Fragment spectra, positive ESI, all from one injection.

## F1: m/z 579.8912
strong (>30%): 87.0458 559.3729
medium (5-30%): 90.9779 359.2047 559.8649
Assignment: No confident match or formula. It comes off at 9.0 min.

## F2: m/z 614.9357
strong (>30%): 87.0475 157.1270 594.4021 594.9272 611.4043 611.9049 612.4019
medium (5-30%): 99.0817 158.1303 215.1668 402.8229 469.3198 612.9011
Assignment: Unknown. It comes off at 9.7 min.

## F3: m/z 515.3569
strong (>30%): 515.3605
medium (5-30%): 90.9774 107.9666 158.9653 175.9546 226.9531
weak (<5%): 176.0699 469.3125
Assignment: Unknown. It comes off at 11.8 min.

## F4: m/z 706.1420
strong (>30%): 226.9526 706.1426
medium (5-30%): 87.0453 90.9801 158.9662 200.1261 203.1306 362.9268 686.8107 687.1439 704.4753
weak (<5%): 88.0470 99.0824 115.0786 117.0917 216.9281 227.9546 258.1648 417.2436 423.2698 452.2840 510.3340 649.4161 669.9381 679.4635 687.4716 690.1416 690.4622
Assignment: Ion C26H30ClFN5O15+; neutral C26H29ClFN5O15, RDBE 14; structure open. It comes off at 12.1 min.

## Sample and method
Organism or sample type: Mus musculus
Mass spectrometer: maXis
Preparation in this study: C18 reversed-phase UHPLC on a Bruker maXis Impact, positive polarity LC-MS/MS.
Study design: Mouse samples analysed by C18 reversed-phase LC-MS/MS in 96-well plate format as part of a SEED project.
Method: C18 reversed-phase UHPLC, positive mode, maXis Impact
Data set: SEED - select analysis files
